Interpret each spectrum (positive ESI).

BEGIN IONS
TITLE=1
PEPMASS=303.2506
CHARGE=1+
286.245 20
285.239 100 C17H33O3+ (loss of H2O)
229.213 9 C14H29O2+ (loss of C3H6O2)
212.207 28
211.204 91 C14H27O+ (loss of C3H8O3)
111.114 10
109.100 10 C8H13+
95.084 17 C7H11+
85.100 13 C6H13+
81.069 7 C6H9+
END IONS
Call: Ion formula C17H35O4+; adduct and structure open. Class: Glycerolipids. Elutes at 8.4 min.

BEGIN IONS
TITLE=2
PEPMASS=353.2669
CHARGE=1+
353.266 59 C21H37O4+ (precursor)
335.255 16 C21H35O3+ (loss of H2O)
261.219 100 C18H29O+ (loss of C3H8O3)
243.211 26 C18H27+
173.131 19 C13H17+
135.115 31 C10H15+
121.100 23 C9H13+
109.099 23 C8H13+
95.085 27 C7H11+
81.069 22 C6H9+
END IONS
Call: C21H37O4+; most likely C21H36O4 as [M+H]+. No structure assigned. Elutes at 8.5 min.

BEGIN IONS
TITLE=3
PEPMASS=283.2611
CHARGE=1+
283.263 56 C18H35O2+ (precursor)
265.251 100 C18H33O+ (loss of H2O)
248.246 25
247.241 82 C18H31+ (loss of 2 H2O)
139.110 30 C9H15O+
137.132 25 C10H17+
129.088 23 C7H13O2+
111.079 22 C7H11O+
85.101 28 C6H13+
83.085 37 C6H11+
END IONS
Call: Ion formula C18H35O2+; adduct and structure open. Elutes at 8.5 min.

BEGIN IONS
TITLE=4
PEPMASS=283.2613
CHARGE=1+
283.263 40 C18H35O2+ (precursor)
266.251 37
265.252 100 C18H33O+ (loss of H2O)
247.241 75 C18H31+ (loss of 2 H2O)
149.130 28 C11H17+
139.110 32 C9H15O+
109.099 24 C8H13+
97.100 28 C7H13+
85.101 26 C6H13+
83.085 31 C6H11+
END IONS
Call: Ion formula C18H35O2+; adduct and structure open. Elutes at 8.5 min.

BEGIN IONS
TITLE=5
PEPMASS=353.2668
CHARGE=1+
353.267 63 C21H37O4+ (precursor)
279.226 15
261.220 100 C18H29O+ (loss of C3H8O3)
243.211 29 C18H27+
149.131 20 C11H17+
135.115 20 C10H15+
119.084 14 C9H11+
109.100 20 C8H13+
95.084 24 C7H11+
81.069 24 C6H9+
END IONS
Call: C21H37O4+; most likely C21H36O4 as [M+H]+. No structure assigned. Elutes at 8.5 min.

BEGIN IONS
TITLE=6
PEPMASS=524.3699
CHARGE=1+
524.369 100 C26H55NO7P+ (precursor)
508.302 6
506.360 4 C26H53NO6P+ (loss of H2O)
421.270 5
342.307 5
341.302 26 C21H41O3+
184.071 49 C5H15NO4P+
124.998 5 C2H6O4P+
106.048 5 C3H8NO3+
104.106 14 C5H14NO+
END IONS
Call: lysophosphatidylcholine; LPC 18:0; C26H54NO7P; [M+H]+. Elutes at 8.5 min.

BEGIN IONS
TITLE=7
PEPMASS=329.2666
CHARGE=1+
329.266 25 C19H37O4+ (precursor)
327.379 25
312.261 15
311.255 58 C19H35O3+ (loss of H2O)
255.230 12 C16H31O2+ (loss of C3H6O2)
238.223 13
237.219 100 C16H29O+ (loss of C3H8O3)
219.208 28 C16H27+
135.115 20 C10H15+
121.099 13 C9H13+
END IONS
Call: Ion formula C19H37O4+; adduct and structure open. Elutes at 8.7 min.

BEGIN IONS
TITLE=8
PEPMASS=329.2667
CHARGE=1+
329.267 17 C19H37O4+ (precursor)
327.379 29
312.260 12
311.257 76 C19H35O3+ (loss of H2O)
237.219 100 C16H29O+ (loss of C3H8O3)
219.207 33 C16H27+
135.115 18 C10H15+
123.115 12 C9H15+
121.100 22 C9H13+
95.085 17 C7H11+
END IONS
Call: Ion formula C19H37O4+; adduct and structure open. Elutes at 8.7 min.

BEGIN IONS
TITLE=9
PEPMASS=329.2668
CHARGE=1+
329.266 17 C19H37O4+ (precursor)
327.378 25
311.256 66 C19H35O3+ (loss of H2O)
238.223 20
237.219 100 C16H29O+ (loss of C3H8O3)
219.208 48 C16H27+
135.116 28 C10H15+
121.100 32 C9H13+
95.084 17 C7H11+
81.069 20 C6H9+
END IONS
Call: Ion formula C19H37O4+; adduct and structure open. Elutes at 8.7 min.

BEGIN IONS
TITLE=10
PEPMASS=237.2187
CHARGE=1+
237.219 100 C16H29O+ (precursor)
220.220 4
219.209 22 C16H27+ (loss of H2O)
149.133 5
137.135 6
135.116 9 C10H15+
121.100 11 C9H13+
95.083 7 C7H11+
83.086 4
81.076 4
END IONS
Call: Ion formula C16H29O+; adduct and structure open. Elutes at 8.8 min.

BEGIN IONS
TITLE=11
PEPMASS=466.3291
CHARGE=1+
466.329 100 C23H49NO6P+ (precursor)
448.309 4
447.348 6
392.291 7 C20H43NO4P+ (loss of C3H6O2)
312.322 14 C20H42NO+
296.323 4
295.318 19
294.313 78 C20H40N+
294.271 5
140.065 6
END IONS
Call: C23H49NO6P+; most likely C23H48NO6P as [M+H]+. No structure assigned. Class: Glycerophospholipids. Elutes at 8.9 min.
Ranked candidates for C23H48NO6P [M+H]+: CCCCCCCCC=CCCCCCCCCNCCOP(=O)(O)OCC(O)CO (in silico) 9%; not listed 91%

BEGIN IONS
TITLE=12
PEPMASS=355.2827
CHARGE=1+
355.280 14 C21H39O4+ (precursor)
337.271 49 C21H37O3+ (loss of H2O)
264.236 18
263.234 100 C18H31O+ (loss of C3H8O3)
245.224 45 C18H29+
163.146 15 C12H19+
123.116 20 C9H15+
109.099 21 C8H13+
95.084 22 C7H11+
81.069 25 C6H9+
END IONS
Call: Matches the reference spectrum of MG 18:2: C21H38O4, ion [M+H]+. Elutes at 9.0 min.

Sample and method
Organism or sample type: Mus musculus
Acquired on: maXis
Preparation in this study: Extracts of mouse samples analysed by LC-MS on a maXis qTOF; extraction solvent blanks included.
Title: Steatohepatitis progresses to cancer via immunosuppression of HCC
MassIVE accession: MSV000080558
